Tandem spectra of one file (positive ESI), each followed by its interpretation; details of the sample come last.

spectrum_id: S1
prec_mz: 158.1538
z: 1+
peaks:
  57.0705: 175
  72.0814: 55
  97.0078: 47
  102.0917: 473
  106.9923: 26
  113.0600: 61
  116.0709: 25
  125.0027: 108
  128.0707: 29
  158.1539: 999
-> Assigned ions: 102.0917 C5H12NO+, 72.0814 C4H10N+, 57.0705 C4H9+. Ion formula C9H20NO+; adduct and structure open. Estimated probability 1.00. RT = 10.6 min

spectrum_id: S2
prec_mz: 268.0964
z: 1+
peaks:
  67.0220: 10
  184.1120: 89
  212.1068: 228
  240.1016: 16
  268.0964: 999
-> Ion formula C16H14NO3+; adduct and structure open. Likely class: Coumarins and derivatives. Estimated probability 1.00. RT = 10.6 min.
Possible structures (probability): Coumarin 343, O=C(O)c1cc2cc3c4c(c2oc1=O)CCCN4CCC3 as [M+H-H2O]+: 0.30; Cc1cc(=O)oc2c1c(=O)n1c3c(cccc23)CCC1 as [M+H]+: 0.04; not listed: 0.66

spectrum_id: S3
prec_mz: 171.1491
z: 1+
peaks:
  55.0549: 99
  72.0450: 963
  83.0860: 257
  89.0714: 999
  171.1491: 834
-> Fragment formulas: 89.0714 C3H9N2O+, 83.0860 C6H11+, 72.0450 C3H6NO+, 55.0549 C4H7+. Ion C9H19N2O+, likely [M+H]+ of C9H18N2O; structure open. Estimated probability 0.90. RT = 10.6 min.
Possible structures for C9H18N2O [M+H]+ (probability): 3-Cyclohexyl-1,1-dimethylurea, CN(C)C(=O)NC1CCCCC1: 0.28; not listed: 0.72

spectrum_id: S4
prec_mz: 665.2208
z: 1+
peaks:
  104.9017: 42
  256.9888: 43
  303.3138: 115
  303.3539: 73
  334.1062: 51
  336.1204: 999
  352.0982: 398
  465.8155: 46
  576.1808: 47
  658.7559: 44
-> No confident match or formula. RT = 10.7 min

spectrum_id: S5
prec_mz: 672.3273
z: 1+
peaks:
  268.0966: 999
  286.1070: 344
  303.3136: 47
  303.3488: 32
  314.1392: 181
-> No confident match or formula. RT = 10.7 min

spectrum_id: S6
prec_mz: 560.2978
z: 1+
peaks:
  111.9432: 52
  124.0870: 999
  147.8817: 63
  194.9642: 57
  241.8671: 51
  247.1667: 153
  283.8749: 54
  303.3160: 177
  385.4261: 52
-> Unassigned. RT = 10.7 min

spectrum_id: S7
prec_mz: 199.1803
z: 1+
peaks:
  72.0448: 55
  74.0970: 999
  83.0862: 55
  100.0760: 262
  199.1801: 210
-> Fragment formulas: 100.0760 C5H10NO+, 74.0970 C4H12N+, 72.0448 C3H6NO+. Ion C11H23N2O+, likely [M+H]+ of C11H22N2O; structure open. Likely class: Organic carbonic acids and derivatives. Estimated probability 0.96. RT = 10.7 min.
Possible structures for C11H22N2O [M+H]+ (probability): 3-cyclohexyl-1,1-diethylurea, CCN(CC)C(=O)NC1CCCCC1: 0.20; not listed: 0.80

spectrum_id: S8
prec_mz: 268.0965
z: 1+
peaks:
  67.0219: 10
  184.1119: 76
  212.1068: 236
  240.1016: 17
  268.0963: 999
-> Fragments: 240.1016 C15H14NO2+, 212.1068 C14H14NO+, 184.1119 C13H14N+. Ion formula C16H14NO3+; adduct and structure open. Likely class: Coumarins and derivatives. Estimated probability 1.00. RT = 10.7 min.
Possible structures (probability): Coumarin 343, O=C(O)c1cc2cc3c4c(c2oc1=O)CCCN4CCC3 as [M+H-H2O]+: 0.30; Cc1cc(=O)oc2c1c(=O)n1c3c(cccc23)CCC1 as [M+H]+: 0.04; not listed: 0.66

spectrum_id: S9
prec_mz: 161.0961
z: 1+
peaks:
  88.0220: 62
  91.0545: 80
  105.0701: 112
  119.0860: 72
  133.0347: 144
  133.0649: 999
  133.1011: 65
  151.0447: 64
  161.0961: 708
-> Main product ions: 133.0649 C9H9O+, 105.0701 C8H9+, 91.0545 C7H7+. Ion formula C11H13O+; adduct and structure open. Estimated probability 1.00. RT = 10.7 min

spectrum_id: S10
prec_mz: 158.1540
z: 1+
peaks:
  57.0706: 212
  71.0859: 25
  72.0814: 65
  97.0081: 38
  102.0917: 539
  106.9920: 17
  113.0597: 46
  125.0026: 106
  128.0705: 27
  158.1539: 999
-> Fragment formulas: 102.0917 C5H12NO+, 72.0814 C4H10N+, 71.0859 C5H11+, 57.0706 C4H9+. Ion C9H20NO+, likely [M+H]+ of C9H19NO; structure open. Estimated probability 0.93. RT = 10.8 min

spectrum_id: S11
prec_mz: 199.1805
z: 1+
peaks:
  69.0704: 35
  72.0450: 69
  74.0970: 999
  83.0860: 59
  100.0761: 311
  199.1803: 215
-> Ion C11H23N2O+, likely [M+H]+ of C11H22N2O; structure open. Likely class: Organic carbonic acids and derivatives. Estimated probability 0.96. RT = 10.8 min.
Possible structures for C11H22N2O [M+H]+ (probability): 3-cyclohexyl-1,1-diethylurea, CCN(CC)C(=O)NC1CCCCC1: 0.20; not listed: 0.80

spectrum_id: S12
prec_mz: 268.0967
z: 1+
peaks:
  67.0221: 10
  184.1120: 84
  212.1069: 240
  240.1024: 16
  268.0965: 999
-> Fragments: 240.1024 C15H14NO2+, 212.1069 C14H14NO+, 184.1120 C13H14N+. Ion formula C16H14NO3+; adduct and structure open. Likely class: Coumarins and derivatives. Estimated probability 1.00. RT = 10.8 min

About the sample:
Instrument: Q Exactive HF
Preparation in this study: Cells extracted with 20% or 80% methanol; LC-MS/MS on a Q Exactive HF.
Run type: pooled QC
Project: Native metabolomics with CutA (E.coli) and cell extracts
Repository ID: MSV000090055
